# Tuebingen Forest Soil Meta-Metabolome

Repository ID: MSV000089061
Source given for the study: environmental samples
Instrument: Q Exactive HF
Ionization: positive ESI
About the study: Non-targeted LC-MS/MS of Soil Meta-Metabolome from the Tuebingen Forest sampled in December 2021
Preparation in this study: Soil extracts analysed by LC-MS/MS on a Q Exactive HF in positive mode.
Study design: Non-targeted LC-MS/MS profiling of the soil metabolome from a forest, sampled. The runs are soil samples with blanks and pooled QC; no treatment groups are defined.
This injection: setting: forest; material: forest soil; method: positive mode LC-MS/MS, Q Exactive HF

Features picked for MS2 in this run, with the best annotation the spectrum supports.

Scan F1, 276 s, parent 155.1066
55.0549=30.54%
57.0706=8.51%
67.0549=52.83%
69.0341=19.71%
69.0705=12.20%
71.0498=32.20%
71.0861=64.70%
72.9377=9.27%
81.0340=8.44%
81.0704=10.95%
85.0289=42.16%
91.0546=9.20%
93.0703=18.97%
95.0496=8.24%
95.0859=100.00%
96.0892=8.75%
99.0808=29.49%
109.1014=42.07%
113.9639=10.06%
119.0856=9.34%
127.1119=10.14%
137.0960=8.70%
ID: Composition C9H15O2+; not identified further. (p = 1.00).
Chance of each structure: 5-pentyl-3H-furan-2-one, CCCCCC1=CCC(=O)O1 as [M+H]+ 0.10; 4-oxononanoic acid, CCCCCC(=O)CCC(=O)O as [M+H-H2O]+ 0.06; none of these 0.84
Fragment ions: 55.0549: C4H7+; 57.0706: C4H9+ (C5H6O2 lost); 67.0549: C5H7+ (C4H8O2 lost); 69.0341: C4H5O+ (C5H10O lost); 69.0705: C5H9+ (C4H6O2 lost); 71.0498: C4H7O+ (C5H8O lost); 71.0861: C5H11+ (C4H4O2 lost); 81.0340: C5H5O+ (C4H10O lost); 81.0704: C6H9+ (C3H6O2 lost); 85.0289: C4H5O2+ (C5H10 lost); 91.0546: C7H7+ (C2H8O2 lost); 93.0703: C7H9+ (C2H6O2 lost); 95.0496: C6H7O+ (C3H8O lost); 95.0859: C7H11+ (C2H4O2 lost); 99.0808: C6H11O+ (C3H4O lost); 109.1014: C8H13+ (CH2O2 lost); 119.0856: C9H11+ (2 H2O lost); 127.1119: C8H15O+ (CO lost); 137.0960: C9H13O+ (H2O lost)

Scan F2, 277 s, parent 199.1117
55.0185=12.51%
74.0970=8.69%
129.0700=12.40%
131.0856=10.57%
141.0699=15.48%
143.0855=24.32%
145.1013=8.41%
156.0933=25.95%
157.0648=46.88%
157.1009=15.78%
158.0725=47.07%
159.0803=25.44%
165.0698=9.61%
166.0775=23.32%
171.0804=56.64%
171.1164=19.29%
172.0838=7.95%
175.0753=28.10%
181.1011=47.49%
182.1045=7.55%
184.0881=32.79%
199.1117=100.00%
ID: Composition C14H15O+; not identified further. (p = 1.00).
Fragment ions: 55.0185: C3H3O+; 129.0700: C10H9+ (C4H6O lost); 141.0699: C11H9+ (C3H6O lost); 143.0855: C11H11+ (C3H4O lost); 156.0933: C12H12+•; 157.0648: C11H9O+ (C3H6 lost); 157.1009: C12H13+ (C2H2O lost); 158.0725: C11H10O+•; 159.0803: C11H11O+ (C3H4 lost); 165.0698: C13H9+ (CH6O lost); 166.0775: C13H10+•; 171.0804: C12H11O+ (C2H4 lost); 171.1164: C13H15+ (CO lost); 181.1011: C14H13+ (H2O lost); 184.0881: C13H12O+•; 199.1117: C14H15O+ precursor

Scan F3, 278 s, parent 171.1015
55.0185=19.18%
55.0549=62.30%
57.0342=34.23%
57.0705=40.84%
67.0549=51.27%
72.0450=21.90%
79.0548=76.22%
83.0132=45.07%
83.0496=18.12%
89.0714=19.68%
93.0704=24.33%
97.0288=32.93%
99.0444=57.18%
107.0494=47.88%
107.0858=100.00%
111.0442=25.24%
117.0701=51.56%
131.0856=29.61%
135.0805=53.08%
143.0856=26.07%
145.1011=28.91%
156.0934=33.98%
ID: Likely formula C9H14O3 ([M+H]+, ion C9H15O3+). (p = 0.98).
Fragment ions: 55.0185: C3H3O+; 55.0549: C4H7+; 57.0342: C3H5O+; 57.0705: C4H9+; 67.0549: C5H7+; 79.0548: C6H7+ (C3H8O3 lost); 83.0132: C4H3O2+ (C5H12O lost); 83.0496: C5H7O+ (C4H8O2 lost); 93.0704: C7H9+ (C2H6O3 lost); 97.0288: C5H5O2+ (C4H10O lost); 99.0444: C5H7O2+ (C4H8O lost); 107.0494: C7H7O+ (C2H8O2 lost); 107.0858: C8H11+ (CH2O2 + H2O lost); 111.0442: C6H7O2+ (C3H8O lost); 117.0701: C9H9+ (3 H2O lost); 135.0805: C9H11O+ (2 H2O lost)

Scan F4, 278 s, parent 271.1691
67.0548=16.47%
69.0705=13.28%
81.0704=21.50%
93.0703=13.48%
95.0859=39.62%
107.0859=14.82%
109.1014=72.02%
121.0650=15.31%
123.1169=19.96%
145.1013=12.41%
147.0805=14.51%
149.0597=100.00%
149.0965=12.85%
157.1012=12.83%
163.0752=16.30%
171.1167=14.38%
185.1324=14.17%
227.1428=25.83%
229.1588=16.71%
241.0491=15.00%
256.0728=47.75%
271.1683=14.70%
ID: Composition C18H23O2+; not identified further. (p = 0.99).
Fragment ions: 67.0548: C5H7+; 69.0705: C5H9+; 81.0704: C6H9+; 93.0703: C7H9+; 95.0859: C7H11+; 107.0859: C8H11+; 109.1014: C8H13+; 121.0650: C8H9O+; 123.1169: C9H15+; 147.0805: C10H11O+; 149.0597: C9H9O2+; 149.0965: C10H13O+; 157.1012: C12H13+; 163.0752: C10H11O2+; 171.1167: C13H15+; 185.1324: C14H17+ (C4H6O2 lost); 227.1428: C16H19O+ (C2H4O lost); 229.1588: C16H21O+ (C2H2O lost); 271.1683: C18H23O2+ precursor

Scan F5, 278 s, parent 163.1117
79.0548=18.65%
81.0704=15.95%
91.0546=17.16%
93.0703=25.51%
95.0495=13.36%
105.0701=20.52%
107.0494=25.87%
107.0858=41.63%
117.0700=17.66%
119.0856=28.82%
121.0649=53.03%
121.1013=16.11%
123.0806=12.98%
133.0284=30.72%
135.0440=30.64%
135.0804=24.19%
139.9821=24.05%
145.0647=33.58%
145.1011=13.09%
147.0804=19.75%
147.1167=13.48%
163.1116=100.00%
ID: Composition C11H15O+; not identified further. (p = 1.00).
Fragment ions: 79.0548: C6H7+ (C5H8O lost); 81.0704: C6H9+ (C5H6O lost); 91.0546: C7H7+ (C4H8O lost); 93.0703: C7H9+ (C4H6O lost); 95.0495: C6H7O+ (C5H8 lost); 105.0701: C8H9+ (C3H6O lost); 107.0494: C7H7O+ (C4H8 lost); 107.0858: C8H11+ (C3H4O lost); 117.0700: C9H9+ (C2H6O lost); 119.0856: C9H11+ (C2H4O lost); 121.0649: C8H9O+ (C3H6 lost); 123.0806: C8H11O+ (C3H4 lost); 135.0804: C9H11O+ (C2H4 lost); 147.0804: C10H11O+ (CH4 lost); 163.1116: C11H15O+ precursor

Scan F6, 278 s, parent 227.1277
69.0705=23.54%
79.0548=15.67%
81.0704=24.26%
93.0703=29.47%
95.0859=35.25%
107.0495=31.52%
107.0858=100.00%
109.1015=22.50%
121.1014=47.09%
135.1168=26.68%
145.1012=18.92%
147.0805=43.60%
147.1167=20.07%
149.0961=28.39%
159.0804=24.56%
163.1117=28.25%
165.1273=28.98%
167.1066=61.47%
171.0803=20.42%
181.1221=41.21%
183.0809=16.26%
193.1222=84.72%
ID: Likely formula C12H18O4 ([M+H]+, ion C12H19O4+). (p = 0.93).
Chance of each structure for C12H18O4 [M+H]+: [(2E,6E)-8-acetyloxyocta-2,6-dienyl] acetate, CC(=O)OCC=CCCC=CCOC(C)=O 0.07; 12-hydroxyjasmonic acid, O=C(O)CC1CCC(=O)C1CC=CCCO 0.04; none of these 0.89
Fragment ions: 69.0705: C5H9+; 79.0548: C6H7+; 81.0704: C6H9+; 93.0703: C7H9+; 95.0859: C7H11+; 107.0495: C7H7O+; 107.0858: C8H11+; 109.1015: C8H13+; 135.1168: C10H15+ (C2H4O4 lost); 147.0805: C10H11O+ (C2H8O3 lost); 149.0961: C10H13O+ (C2H6O3 lost); 159.0804: C11H11O+ (CH8O3 lost); 163.1117: C11H15O+ (CH2O2 + H2O lost); 165.1273: C11H17O+ (CH2O3 lost); 167.1066: C10H15O2+ (C2H4O2 lost); 181.1221: C11H17O2+ (CH2O2 lost)

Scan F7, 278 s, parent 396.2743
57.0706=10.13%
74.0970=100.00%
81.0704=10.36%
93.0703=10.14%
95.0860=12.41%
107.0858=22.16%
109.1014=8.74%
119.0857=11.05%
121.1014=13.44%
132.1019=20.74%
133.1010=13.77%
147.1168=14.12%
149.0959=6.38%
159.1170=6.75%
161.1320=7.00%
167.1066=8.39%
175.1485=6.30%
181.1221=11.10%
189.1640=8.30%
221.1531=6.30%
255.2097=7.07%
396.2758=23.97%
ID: Composition C22H38NO5+; not identified further. (p = 0.99).
Fragment ions: 57.0706: C4H9+; 81.0704: C6H9+; 93.0703: C7H9+; 95.0860: C7H11+; 107.0858: C8H11+; 109.1014: C8H13+; 119.0857: C9H11+; 149.0959: C10H13O+; 161.1320: C12H17+; 167.1066: C10H15O2+; 175.1485: C13H19+; 181.1221: C11H17O2+; 189.1640: C14H21+; 221.1531: C14H21O2+; 396.2758: C22H38NO5+ precursor

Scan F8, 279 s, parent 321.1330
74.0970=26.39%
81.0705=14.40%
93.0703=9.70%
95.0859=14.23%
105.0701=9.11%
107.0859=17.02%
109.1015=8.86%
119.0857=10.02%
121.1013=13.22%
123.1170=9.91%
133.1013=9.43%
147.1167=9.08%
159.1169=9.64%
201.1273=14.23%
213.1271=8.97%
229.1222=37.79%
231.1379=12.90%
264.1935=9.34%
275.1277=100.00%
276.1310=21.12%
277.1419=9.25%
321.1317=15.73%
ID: Likely formula C17H20O6 ([M+H]+, ion C17H21O6+). (p = 0.81).
Chance of each structure for C17H20O6 [M+H]+: CC1(C)CC2(O)C(=O)OC3OC45CCCC46C(CC1C326)OC5=O 0.05; Oidiolactone A, COC1OC(=O)C=C2C3(C)CCCC4(C)C(=O)OC(C43)C3OC213 0.03; Oidiolactone I, COC(=O)C=C1C2(C)CCCC3(C)C(=O)OC(C32)C2OC12C=O 0.03; none of these 0.89
Fragment ions: 81.0705: C6H9+; 93.0703: C7H9+; 95.0859: C7H11+; 105.0701: C8H9+; 107.0859: C8H11+; 109.1015: C8H13+; 119.0857: C9H11+; 123.1170: C9H15+; 201.1273: C14H17O+; 213.1271: C15H17O+; 229.1222: C15H17O2+ (C2H4O4 lost); 231.1379: C15H19O2+ (C2H2O4 lost); 275.1277: C16H19O4+ (CH2O2 lost); 321.1317: C17H21O6+ precursor

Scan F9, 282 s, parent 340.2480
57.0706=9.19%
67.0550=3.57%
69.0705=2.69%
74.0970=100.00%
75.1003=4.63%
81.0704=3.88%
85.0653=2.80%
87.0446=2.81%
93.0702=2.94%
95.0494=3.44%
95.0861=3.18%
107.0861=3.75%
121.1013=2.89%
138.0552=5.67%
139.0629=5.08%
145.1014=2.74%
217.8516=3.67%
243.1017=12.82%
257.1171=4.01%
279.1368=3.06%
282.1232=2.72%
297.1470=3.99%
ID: Composition C19H34NO4+; not identified further. (p = 1.00).
Fragment ions: 57.0706: C4H9+

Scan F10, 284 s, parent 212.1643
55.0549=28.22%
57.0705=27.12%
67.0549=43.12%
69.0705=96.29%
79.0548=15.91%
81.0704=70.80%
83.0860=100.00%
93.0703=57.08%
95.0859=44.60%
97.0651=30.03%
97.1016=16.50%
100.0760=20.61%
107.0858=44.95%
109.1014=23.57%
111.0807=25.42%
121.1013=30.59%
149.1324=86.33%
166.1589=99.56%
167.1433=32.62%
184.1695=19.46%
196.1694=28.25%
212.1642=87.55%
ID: Composition C12H22NO2+; not identified further. (p = 1.00).
Chance of each structure: azacyclotridecane-2,13-dione, O=C1CCCCCCCCCCC(=O)N1 as [M+H]+ 0.16; 12-amino-12-oxododecanoic acid, NC(=O)CCCCCCCCCCC(=O)O as [M+H-H2O]+ (in silico) 0.09; none of these 0.75
Fragment ions: 55.0549: C4H7+; 57.0705: C4H9+; 67.0549: C5H7+; 69.0705: C5H9+; 79.0548: C6H7+; 81.0704: C6H9+; 83.0860: C6H11+; 93.0703: C7H9+; 95.0859: C7H11+; 97.0651: C6H9O+; 97.1016: C7H13+; 100.0760: C5H10NO+; 107.0858: C8H11+; 109.1014: C8H13+; 111.0807: C7H11O+; 149.1324: C11H17+ (CH5NO2 lost); 166.1589: C11H20N+ (CH2O2 lost); 167.1433: C11H19O+ (CH3NO lost); 184.1695: C11H22NO+ (CO lost); 212.1642: C12H22NO2+ precursor

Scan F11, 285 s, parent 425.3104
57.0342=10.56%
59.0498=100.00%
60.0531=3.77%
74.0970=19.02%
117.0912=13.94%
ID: Best structure, with high confidence: PPG (7), CC(O)COC(C)COC(C)COC(C)COC(C)COC(C)COC(C)CO (C21H44O8, [M+H]+). Likely class: Organooxygen compounds. (p = 0.95).
Chance of each structure for C21H44O8 [M+H]+: PPG (7), CC(O)COC(C)COC(C)COC(C)COC(C)COC(C)COC(C)CO 0.95; none of these 0.05
Fragment ions: 57.0342: C3H5O+; 59.0498: C3H7O+; 117.0912: C6H13O2+

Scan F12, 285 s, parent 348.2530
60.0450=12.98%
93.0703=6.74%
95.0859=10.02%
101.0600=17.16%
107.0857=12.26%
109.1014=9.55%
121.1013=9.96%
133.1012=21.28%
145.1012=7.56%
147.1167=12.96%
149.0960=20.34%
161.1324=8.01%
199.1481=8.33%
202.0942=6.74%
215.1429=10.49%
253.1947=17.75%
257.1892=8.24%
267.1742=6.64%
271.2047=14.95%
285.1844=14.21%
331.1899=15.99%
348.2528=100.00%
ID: Composition C21H34NO3+; not identified further. (p = 1.00).
Fragment ions: 93.0703: C7H9+; 95.0859: C7H11+; 101.0600: C5H9O2+; 107.0857: C8H11+; 109.1014: C8H13+; 149.0960: C10H13O+; 161.1324: C12H17+; 199.1481: C15H19+; 215.1429: C15H19O+; 253.1947: C19H25+ (C2H9NO3 lost); 267.1742: C19H23O+ (C2H11NO2 lost); 285.1844: C19H25O2+ (C2H9NO lost); 348.2528: C21H34NO3+ precursor
